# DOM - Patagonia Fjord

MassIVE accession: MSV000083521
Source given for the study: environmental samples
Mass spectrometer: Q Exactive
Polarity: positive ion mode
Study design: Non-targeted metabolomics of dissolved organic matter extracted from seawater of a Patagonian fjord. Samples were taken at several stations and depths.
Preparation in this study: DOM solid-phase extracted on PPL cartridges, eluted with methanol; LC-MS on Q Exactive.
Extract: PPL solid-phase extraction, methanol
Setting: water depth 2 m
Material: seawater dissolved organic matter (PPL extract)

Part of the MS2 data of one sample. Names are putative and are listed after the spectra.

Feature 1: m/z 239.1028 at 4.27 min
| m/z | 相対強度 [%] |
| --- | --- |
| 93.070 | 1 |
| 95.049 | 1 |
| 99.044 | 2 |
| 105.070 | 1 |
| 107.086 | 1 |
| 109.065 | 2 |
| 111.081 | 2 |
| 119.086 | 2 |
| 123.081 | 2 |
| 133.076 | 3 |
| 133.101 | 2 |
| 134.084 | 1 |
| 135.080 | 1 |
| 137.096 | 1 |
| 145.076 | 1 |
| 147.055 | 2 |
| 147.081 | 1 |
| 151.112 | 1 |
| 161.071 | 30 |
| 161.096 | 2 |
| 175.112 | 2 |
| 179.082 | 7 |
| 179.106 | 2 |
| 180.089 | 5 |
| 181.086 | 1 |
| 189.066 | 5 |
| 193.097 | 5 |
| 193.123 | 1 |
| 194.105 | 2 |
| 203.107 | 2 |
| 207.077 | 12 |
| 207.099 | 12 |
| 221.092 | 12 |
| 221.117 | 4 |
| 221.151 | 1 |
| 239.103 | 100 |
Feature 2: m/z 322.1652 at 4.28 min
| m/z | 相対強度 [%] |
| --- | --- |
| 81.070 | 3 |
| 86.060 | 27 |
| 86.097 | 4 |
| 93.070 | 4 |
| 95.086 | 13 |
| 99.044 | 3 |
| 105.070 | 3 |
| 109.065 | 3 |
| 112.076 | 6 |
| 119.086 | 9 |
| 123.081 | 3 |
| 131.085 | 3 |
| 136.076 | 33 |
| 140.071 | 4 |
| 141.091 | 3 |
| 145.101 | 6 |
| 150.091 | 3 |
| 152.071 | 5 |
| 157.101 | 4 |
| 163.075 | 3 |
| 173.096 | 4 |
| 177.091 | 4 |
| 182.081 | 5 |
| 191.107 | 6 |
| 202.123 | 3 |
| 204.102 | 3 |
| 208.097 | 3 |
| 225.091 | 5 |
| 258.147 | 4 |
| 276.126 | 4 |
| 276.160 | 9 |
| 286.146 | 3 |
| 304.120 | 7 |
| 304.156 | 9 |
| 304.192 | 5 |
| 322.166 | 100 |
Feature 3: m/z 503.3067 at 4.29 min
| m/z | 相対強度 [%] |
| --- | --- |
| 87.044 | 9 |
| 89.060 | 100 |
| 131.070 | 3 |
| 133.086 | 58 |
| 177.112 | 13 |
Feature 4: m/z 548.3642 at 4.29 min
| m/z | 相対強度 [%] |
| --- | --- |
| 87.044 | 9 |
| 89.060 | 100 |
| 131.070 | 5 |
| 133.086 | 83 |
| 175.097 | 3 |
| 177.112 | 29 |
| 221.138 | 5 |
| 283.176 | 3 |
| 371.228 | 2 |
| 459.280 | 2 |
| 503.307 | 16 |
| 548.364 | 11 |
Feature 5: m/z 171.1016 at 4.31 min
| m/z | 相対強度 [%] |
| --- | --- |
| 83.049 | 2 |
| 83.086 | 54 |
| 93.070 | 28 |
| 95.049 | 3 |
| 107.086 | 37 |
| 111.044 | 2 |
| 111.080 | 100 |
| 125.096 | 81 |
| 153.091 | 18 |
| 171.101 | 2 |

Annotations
1 (239.1028): C11H15N2O4+; most likely C11H14N2O4 as [M+H]+. No structure assigned.
Annotated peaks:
- 93.070 = C7H9+
- 95.049 = C6H7O+
- 99.044 = C5H7O2+
- 105.070 = C8H9+
- 109.065 = C7H9O+
- 111.081 = C7H11O+
- 119.086 = C9H11+
- 133.076 = C8H9N2+
- 135.080 = C9H11O+
- 145.076 = C9H9N2+
- 147.055 = C8H7N2O+
- 151.112 = C10H15O+
- 161.071 = C9H9N2O+
- 179.082 = C9H11N2O2+
- 180.089 = C9H12N2O2+•
- 189.066 = C10H9N2O2+
- 193.097 = C10H13N2O2+
- 207.077 = C10H11N2O3+
- 221.092 = C11H13N2O3+
- 239.103 = C11H15N2O4+ precursor
Chance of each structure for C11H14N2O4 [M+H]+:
- 3-[5-(3-methoxy-3-oxopropyl)pyrazin-2-yl]propanoic acid, COC(=O)CCc1cnc(CCC(=O)O)cn1 0.17
- something else 0.83
2 (322.1652): C17H24NO5+; most likely C17H23NO5 as [M+H]+. No structure assigned.
Annotated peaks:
- 81.070 = C6H9+
- 86.060 = C4H8NO+
- 86.097 = C5H12N+
- 93.070 = C7H9+
- 95.086 = C7H11+
- 99.044 = C5H7O2+
- 105.070 = C8H9+
- 109.065 = C7H9O+
- 112.076 = C6H10NO+
- 119.086 = C9H11+
- 131.085 = C10H11+
- 136.076 = C8H10NO+
- 140.071 = C7H10NO2+
- 141.091 = C8H13O2+
- 145.101 = C11H13+
- 150.091 = C9H12NO+
- 152.071 = C8H10NO2+
- 157.101 = C12H13+
- 163.075 = C10H11O2+
- 173.096 = C12H13O+
- 177.091 = C11H13O2+
- 182.081 = C9H12NO3+
- 191.107 = C12H15O2+
- 202.123 = C13H16NO+
- 204.102 = C12H14NO2+
- 208.097 = C11H14NO3+
- 225.091 = C15H13O2+
- 276.160 = C16H22NO3+
- 322.166 = C17H24NO5+ precursor
3 (503.3067): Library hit: undecaethylene glycol; C22H46O12; [M+H]+; OCCOCCOCCOCCOCCOCCOCCOCCOCCOCCOCCO. Compound class: Organooxygen compounds. Possibly an in-source product of 4.
Annotated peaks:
- 87.044 = C4H7O2+
- 89.060 = C4H9O2+ (*CCOCCO)
- 131.070 = C6H11O3+
- 177.112 = C8H17O4+ (*CCOCCOCCOCCO)
4 (548.3642): C24H54NO12+; most likely C24H50O12 as [M+NH4]+. No structure assigned. Class: Organooxygen compounds.
Annotated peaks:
- 87.044 = C4H7O2+
- 89.060 = C4H9O2+
- 131.070 = C6H11O3+
- 177.112 = C8H17O4+
- 221.138 = C10H21O5+
- 503.307 = C22H47O12+
- 548.364 = C24H54NO12+ precursor
Chance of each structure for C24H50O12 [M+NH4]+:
- CCOCCOCCOCCOCCOCCOCCOCCOCCOCCOCCOCCO (in silico) 0.13
- something else 0.87
5 (171.1016): Composition C9H15O3+; not identified further. Class: Lactones.
Annotated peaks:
- 83.086 = C6H11+
- 93.070 = C7H9+
- 107.086 = C8H11+
- 111.080 = C7H11O+
- 125.096 = C8H13O+
- 153.091 = C9H13O2+
- 171.101 = C9H15O3+ precursor
